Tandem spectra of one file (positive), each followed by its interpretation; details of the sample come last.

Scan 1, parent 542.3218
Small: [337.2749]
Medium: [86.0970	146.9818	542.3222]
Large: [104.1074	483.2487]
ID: Ion C26H50NNaO7P+, likely [M+Na]+ of C26H50NO7P; structure open. Class: Glycerophospholipids. (p = 0.99). Retention time: 474 s.
Assigned peaks: 86.0970 C5H12N+; 104.1074 C5H14NO+; 146.9818 C2H5NaO4P+; 337.2749 C21H37O3+; 483.2487 C23H41NaO7P+ (loss of C3H9N); 542.3222 precursor

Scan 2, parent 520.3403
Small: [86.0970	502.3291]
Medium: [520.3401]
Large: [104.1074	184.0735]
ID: Level 3: LPC 18:2 | C26H50NO7P | [M+H]+. The chain is known only by its carbons and double bonds. Retention time: 474 s.
Assigned peaks: 86.0970 C5H12N+; 104.1074 C5H14NO+; 184.0735 C5H15NO4P+; 502.3291 C26H49NO6P+ (loss of H2O); 520.3401 precursor

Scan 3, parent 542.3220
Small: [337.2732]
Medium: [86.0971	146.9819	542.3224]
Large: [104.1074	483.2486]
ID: Ion C26H50NNaO7P+, likely [M+Na]+ of C26H50NO7P; structure open. Class: Glycerophospholipids. (p = 0.99). Retention time: 475 s.
Assigned peaks: 86.0971 C5H12N+; 104.1074 C5H14NO+; 146.9819 C2H5NaO4P+; 337.2732 C19H38NaO3+; 483.2486 C23H41NaO7P+ (loss of C3H9N); 542.3224 precursor

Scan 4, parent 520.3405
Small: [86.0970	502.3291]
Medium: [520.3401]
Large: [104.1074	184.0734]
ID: Lipid: LPC 18:2 (C26H50NO7P, [M+H]+). The chain is known only by its carbons and double bonds. Retention time: 476 s.
Assigned peaks: 86.0970 C5H12N+; 104.1074 C5H14NO+; 184.0734 C5H15NO4P+; 502.3291 C26H49NO6P+ (loss of H2O); 520.3401 precursor

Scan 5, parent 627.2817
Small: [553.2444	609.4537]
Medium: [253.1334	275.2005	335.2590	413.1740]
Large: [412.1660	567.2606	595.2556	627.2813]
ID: Ion C35H39N4O7+, likely [M+H]+ of C35H38N4O7; structure open. Class: Tetrapyrroles and derivatives. (p = 0.93). Retention time: 476 s.
Assigned peaks: 253.1334 C16H17N2O+; 275.2005 C18H27O2+; 412.1660 C25H22N3O3+; 413.1740 C25H23N3O3+•; 553.2444 C32H33N4O5+ (loss of C3H6O2); 567.2606 C33H35N4O5+ (loss of C2H4O2); 595.2556 C34H35N4O6+ (loss of CH4O); 627.2813 precursor

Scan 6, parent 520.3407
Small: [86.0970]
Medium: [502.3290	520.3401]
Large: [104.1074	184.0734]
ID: lysophosphatidylcholine; LPC 18:2; C26H50NO7P; [M+H]+. Double-bond position and branching are not determined. Retention time: 477 s.
Assigned peaks: 86.0970 C5H12N+; 104.1074 C5H14NO+; 184.0734 C5H15NO4P+; 502.3290 C26H49NO6P+ (loss of H2O); 520.3401 precursor

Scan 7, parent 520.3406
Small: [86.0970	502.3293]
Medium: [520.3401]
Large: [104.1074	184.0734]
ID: [M+H]+ of LPC 18:2, C26H50NO7P (rule-based lipid annotation). The chain is known only by its carbons and double bonds. Retention time: 478 s.
Assigned peaks: 86.0970 C5H12N+; 104.1074 C5H14NO+; 184.0734 C5H15NO4P+; 502.3293 C26H49NO6P+ (loss of H2O); 520.3401 precursor

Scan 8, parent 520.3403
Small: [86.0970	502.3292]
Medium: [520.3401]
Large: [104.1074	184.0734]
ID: LPC 18:2, C26H50NO7P, [M+H]+; lysophosphatidylcholine by its class-specific fragments. The chain is known only by its carbons and double bonds. Retention time: 479 s.
Assigned peaks: 86.0970 C5H12N+; 104.1074 C5H14NO+; 184.0734 C5H15NO4P+; 502.3292 C26H49NO6P+ (loss of H2O); 520.3401 precursor

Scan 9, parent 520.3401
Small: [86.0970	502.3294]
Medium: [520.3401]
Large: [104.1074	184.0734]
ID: Fragments are those of a lysophosphatidylcholine. Mass fits LPC 18:2, C26H50NO7P, as [M+H]+. Retention time: 481 s.
Assigned peaks: 86.0970 C5H12N+; 104.1074 C5H14NO+; 184.0734 C5H15NO4P+; 502.3294 C26H49NO6P+ (loss of H2O); 520.3401 precursor

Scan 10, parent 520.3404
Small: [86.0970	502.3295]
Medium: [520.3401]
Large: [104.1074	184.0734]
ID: Lipid: LPC 18:2 (C26H50NO7P, [M+H]+). The chain is known only by its carbons and double bonds. Retention time: 482 s.
Assigned peaks: 86.0970 C5H12N+; 104.1074 C5H14NO+; 184.0734 C5H15NO4P+; 502.3295 C26H49NO6P+ (loss of H2O); 520.3401 precursor

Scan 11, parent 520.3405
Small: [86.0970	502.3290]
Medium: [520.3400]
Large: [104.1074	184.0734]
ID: Fragments are those of a lysophosphatidylcholine. Mass fits LPC 18:2, C26H50NO7P, as [M+H]+. Double-bond position and branching are not determined. Retention time: 483 s.
Assigned peaks: 86.0970 C5H12N+; 104.1074 C5H14NO+; 184.0734 C5H15NO4P+; 502.3290 C26H49NO6P+ (loss of H2O); 520.3400 precursor

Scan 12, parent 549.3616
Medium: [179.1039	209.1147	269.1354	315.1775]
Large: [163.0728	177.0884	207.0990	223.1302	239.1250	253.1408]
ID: Not annotated. Retention time: 484 s.

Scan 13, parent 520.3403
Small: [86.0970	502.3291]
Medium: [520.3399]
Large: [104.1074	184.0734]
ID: lysophosphatidylcholine; LPC 18:2; C26H50NO7P; [M+H]+. The chain is known only by its carbons and double bonds. Retention time: 485 s.
Assigned peaks: 86.0970 C5H12N+; 104.1074 C5H14NO+; 184.0734 C5H15NO4P+; 502.3291 C26H49NO6P+ (loss of H2O); 520.3399 precursor

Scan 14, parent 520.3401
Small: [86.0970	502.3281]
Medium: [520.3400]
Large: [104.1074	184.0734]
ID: [M+H]+ of LPC 18:2, C26H50NO7P (rule-based lipid annotation). Double-bond position and branching are not determined. Retention time: 486 s.
Assigned peaks: 86.0970 C5H12N+; 104.1074 C5H14NO+; 184.0734 C5H15NO4P+; 520.3400 precursor

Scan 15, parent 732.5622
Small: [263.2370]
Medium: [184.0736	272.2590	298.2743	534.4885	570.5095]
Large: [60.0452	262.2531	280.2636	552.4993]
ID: Ion C40H78NO10+, likely [M+H]+ of C40H77NO10; structure open. Class: Sphingolipids. (p = 0.99). Retention time: 487 s.
Assigned peaks: 60.0452 C2H6NO+; 184.0736 C9H12O4+•; 262.2531 C18H32N+; 263.2370 C18H31O+; 272.2590 C16H34NO2+; 280.2636 C18H34NO+; 298.2743 C18H36NO2+; 534.4885 C34H64NO3+ (loss of C6H14O7); 552.4993 C34H66NO4+ (loss of C6H12O6); 570.5095 C34H68NO5+ (loss of C6H10O5)

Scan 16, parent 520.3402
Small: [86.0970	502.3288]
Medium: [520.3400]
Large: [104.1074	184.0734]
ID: Lipid: LPC 18:2 (C26H50NO7P, [M+H]+). Retention time: 487 s.
Assigned peaks: 86.0970 C5H12N+; 104.1074 C5H14NO+; 184.0734 C5H15NO4P+; 520.3400 precursor

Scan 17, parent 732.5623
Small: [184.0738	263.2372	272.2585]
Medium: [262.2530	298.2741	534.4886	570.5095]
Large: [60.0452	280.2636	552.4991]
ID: Ion C40H78NO10+, likely [M+H]+ of C40H77NO10; structure open. Class: Sphingolipids. (p = 0.99). Retention time: 488 s.
Assigned peaks: 60.0452 C2H6NO+; 262.2530 C18H32N+; 263.2372 C18H31O+; 272.2585 C16H34NO2+; 280.2636 C18H34NO+; 298.2741 C18H36NO2+; 534.4886 C34H64NO3+ (loss of C6H14O7); 552.4991 C34H66NO4+ (loss of C6H12O6); 570.5095 C34H68NO5+ (loss of C6H10O5)

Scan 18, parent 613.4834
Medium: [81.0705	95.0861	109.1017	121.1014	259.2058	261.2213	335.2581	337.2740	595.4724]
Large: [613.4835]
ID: Ion C39H65O5+, likely [M+H]+ of C39H64O5; structure open. Class: Glycerolipids. (p = 0.98). Retention time: 488 s.
Assigned peaks: 81.0705 C6H9+; 95.0861 C7H11+; 109.1017 C8H13+; 121.1014 C9H13+; 259.2058 C18H27O+; 261.2213 C18H29O+; 335.2581 C21H35O3+; 337.2740 C21H37O3+; 595.4724 C39H63O4+ (loss of H2O); 613.4835 precursor

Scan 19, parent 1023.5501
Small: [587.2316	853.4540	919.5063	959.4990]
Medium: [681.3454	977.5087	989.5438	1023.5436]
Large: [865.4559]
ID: Not annotated. Retention time: 488 s.

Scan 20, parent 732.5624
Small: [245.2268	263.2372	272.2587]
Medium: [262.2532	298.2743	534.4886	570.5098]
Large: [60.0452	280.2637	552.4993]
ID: Ion C40H78NO10+, likely [M+H]+ of C40H77NO10; structure open. Class: Sphingolipids. (p = 0.99). Retention time: 489 s.
Assigned peaks: 60.0452 C2H6NO+; 245.2268 C18H29+; 262.2532 C18H32N+; 263.2372 C18H31O+; 272.2587 C16H34NO2+; 280.2637 C18H34NO+; 298.2743 C18H36NO2+; 534.4886 C34H64NO3+ (loss of C6H14O7); 552.4993 C34H66NO4+ (loss of C6H12O6); 570.5098 C34H68NO5+ (loss of C6H10O5)

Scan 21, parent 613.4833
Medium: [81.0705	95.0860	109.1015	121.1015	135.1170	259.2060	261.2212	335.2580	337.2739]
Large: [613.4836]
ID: Ion C39H65O5+, likely [M+H]+ of C39H64O5; structure open. Class: Glycerolipids. (p = 0.98). Retention time: 489 s.
Assigned peaks: 81.0705 C6H9+; 95.0860 C7H11+; 109.1015 C8H13+; 121.1015 C9H13+; 135.1170 C10H15+; 259.2060 C18H27O+; 261.2212 C18H29O+; 335.2580 C21H35O3+; 337.2739 C21H37O3+; 613.4836 precursor

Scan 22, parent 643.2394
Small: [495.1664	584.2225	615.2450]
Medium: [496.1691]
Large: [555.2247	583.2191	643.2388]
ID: Unknown. Retention time: 490 s.

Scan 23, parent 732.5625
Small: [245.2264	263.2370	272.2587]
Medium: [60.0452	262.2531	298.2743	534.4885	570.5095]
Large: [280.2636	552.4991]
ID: Ion C40H78NO10+, likely [M+H]+ of C40H77NO10; structure open. Class: Sphingolipids. (p = 0.99). Retention time: 490 s.
Assigned peaks: 60.0452 C2H6NO+; 245.2264 C18H29+; 262.2531 C18H32N+; 263.2370 C18H31O+; 272.2587 C16H34NO2+; 280.2636 C18H34NO+; 298.2743 C18H36NO2+; 534.4885 C34H64NO3+ (loss of C6H14O7); 552.4991 C34H66NO4+ (loss of C6H12O6); 570.5095 C34H68NO5+ (loss of C6H10O5)

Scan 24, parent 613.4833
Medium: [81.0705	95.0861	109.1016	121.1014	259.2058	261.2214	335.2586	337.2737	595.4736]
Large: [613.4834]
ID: Ion C39H65O5+, likely [M+H]+ of C39H64O5; structure open. Class: Glycerolipids. (p = 0.98). Retention time: 490 s.
Assigned peaks: 81.0705 C6H9+; 95.0861 C7H11+; 109.1016 C8H13+; 121.1014 C9H13+; 259.2058 C18H27O+; 261.2214 C18H29O+; 335.2586 C21H35O3+; 337.2737 C21H37O3+; 595.4736 C39H63O4+ (loss of H2O); 613.4834 precursor

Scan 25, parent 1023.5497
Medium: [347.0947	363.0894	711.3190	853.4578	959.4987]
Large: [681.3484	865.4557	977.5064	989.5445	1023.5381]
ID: Unassigned. Retention time: 491 s.

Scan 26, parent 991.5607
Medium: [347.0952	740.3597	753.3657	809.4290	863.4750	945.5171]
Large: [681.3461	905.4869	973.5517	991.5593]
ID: No confident match or formula. Retention time: 491 s.

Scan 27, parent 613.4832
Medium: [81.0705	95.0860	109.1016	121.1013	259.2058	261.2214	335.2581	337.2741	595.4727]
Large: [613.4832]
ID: Ion C39H65O5+, likely [M+H]+ of C39H64O5; structure open. Class: Glycerolipids. (p = 0.98). Retention time: 491 s.
Assigned peaks: 81.0705 C6H9+; 95.0860 C7H11+; 109.1016 C8H13+; 121.1013 C9H13+; 259.2058 C18H27O+; 261.2214 C18H29O+; 335.2581 C21H35O3+; 337.2741 C21H37O3+; 595.4727 C39H63O4+ (loss of H2O); 613.4832 precursor

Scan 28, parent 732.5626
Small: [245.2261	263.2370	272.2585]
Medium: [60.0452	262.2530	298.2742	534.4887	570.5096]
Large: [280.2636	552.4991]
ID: Ion C40H78NO10+, likely [M+H]+ of C40H77NO10; structure open. Class: Sphingolipids. (p = 0.99). Retention time: 492 s.
Assigned peaks: 60.0452 C2H6NO+; 262.2530 C18H32N+; 263.2370 C18H31O+; 272.2585 C16H34NO2+; 280.2636 C18H34NO+; 298.2742 C18H36NO2+; 534.4887 C34H64NO3+ (loss of C6H14O7); 552.4991 C34H66NO4+ (loss of C6H12O6); 570.5096 C34H68NO5+ (loss of C6H10O5)

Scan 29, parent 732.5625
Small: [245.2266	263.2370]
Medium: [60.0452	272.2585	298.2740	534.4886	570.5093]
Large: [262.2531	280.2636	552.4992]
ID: Ion C40H78NO10+, likely [M+H]+ of C40H77NO10; structure open. Class: Sphingolipids. (p = 0.99). Retention time: 493 s.
Assigned peaks: 60.0452 C2H6NO+; 245.2266 C18H29+; 262.2531 C18H32N+; 263.2370 C18H31O+; 272.2585 C16H34NO2+; 280.2636 C18H34NO+; 298.2740 C18H36NO2+; 534.4886 C34H64NO3+ (loss of C6H14O7); 552.4992 C34H66NO4+ (loss of C6H12O6); 570.5093 C34H68NO5+ (loss of C6H10O5)

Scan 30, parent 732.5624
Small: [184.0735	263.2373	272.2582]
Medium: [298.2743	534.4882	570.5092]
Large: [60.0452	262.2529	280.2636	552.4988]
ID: Ion C40H78NO10+, likely [M+H]+ of C40H77NO10; structure open. Class: Sphingolipids. (p = 0.99). Retention time: 494 s.
Assigned peaks: 60.0452 C2H6NO+; 262.2529 C18H32N+; 263.2373 C18H31O+; 280.2636 C18H34NO+; 298.2743 C18H36NO2+; 534.4882 C34H64NO3+ (loss of C6H14O7); 552.4988 C34H66NO4+ (loss of C6H12O6); 570.5092 C34H68NO5+ (loss of C6H10O5)

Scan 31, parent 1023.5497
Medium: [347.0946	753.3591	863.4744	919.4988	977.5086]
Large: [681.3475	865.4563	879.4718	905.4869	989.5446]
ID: Unknown. Retention time: 496 s.

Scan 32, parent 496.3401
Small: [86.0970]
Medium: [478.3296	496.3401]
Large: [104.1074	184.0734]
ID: LPC 16:0, C24H50NO7P, [M+H]+; lysophosphatidylcholine by its class-specific fragments. The spectrum gives chain length, not branching or attachment site. Retention time: 498 s.
Assigned peaks: 86.0970 C5H12N+; 104.1074 C5H14NO+; 184.0734 C5H15NO4P+; 478.3296 C24H49NO6P+ (loss of H2O); 496.3401 precursor

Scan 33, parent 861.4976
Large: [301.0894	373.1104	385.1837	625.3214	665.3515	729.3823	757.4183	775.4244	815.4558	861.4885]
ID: Unassigned. Retention time: 498 s.

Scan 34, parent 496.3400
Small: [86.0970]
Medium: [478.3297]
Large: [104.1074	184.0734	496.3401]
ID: Lipid: LPC 16:0 (C24H50NO7P, [M+H]+). Retention time: 499 s.
Assigned peaks: 86.0970 C5H12N+; 104.1074 C5H14NO+; 184.0734 C5H15NO4P+; 478.3297 C24H49NO6P+ (loss of H2O); 496.3401 precursor

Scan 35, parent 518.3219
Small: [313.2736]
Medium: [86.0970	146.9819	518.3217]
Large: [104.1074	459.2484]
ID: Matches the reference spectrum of LPC 16:0: C24H50NO7P, ion [M+Na]+. Belongs to lysophosphatidylcholine. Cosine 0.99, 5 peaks. Retention time: 500 s.
Assigned peaks: 86.0970 C5H12N+; 104.1074 C5H14NO+; 146.9819 C2H5NaO4P+; 313.2736 C19H37O3+; 459.2484 C21H41NaO7P+ (loss of C3H9N); 518.3217 precursor

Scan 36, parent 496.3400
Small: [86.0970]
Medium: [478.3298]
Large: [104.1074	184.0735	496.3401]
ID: Fragments are those of a lysophosphatidylcholine. Mass fits LPC 16:0, C24H50NO7P, as [M+H]+. Retention time: 500 s.
Assigned peaks: 86.0970 C5H12N+; 104.1074 C5H14NO+; 184.0735 C5H15NO4P+; 478.3298 C24H49NO6P+ (loss of H2O); 496.3401 precursor

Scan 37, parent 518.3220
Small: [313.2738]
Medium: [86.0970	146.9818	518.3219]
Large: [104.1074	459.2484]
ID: LPC 16:0, C24H50NO7P, [M+Na]+ (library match). Class: lysophosphatidylcholine. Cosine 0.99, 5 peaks. Retention time: 501 s.
Assigned peaks: 86.0970 C5H12N+; 104.1074 C5H14NO+; 146.9818 C2H5NaO4P+; 313.2738 C19H37O3+; 459.2484 C21H41NaO7P+ (loss of C3H9N); 518.3219 precursor

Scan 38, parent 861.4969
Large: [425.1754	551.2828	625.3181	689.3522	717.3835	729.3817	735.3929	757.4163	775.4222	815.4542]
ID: Not annotated. Retention time: 501 s.

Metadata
Organism: Eryngium yuccifolium
MS platform: Orbitrap Fusion
Setting: botanical garden, adult live plants
Material: leaf
Study: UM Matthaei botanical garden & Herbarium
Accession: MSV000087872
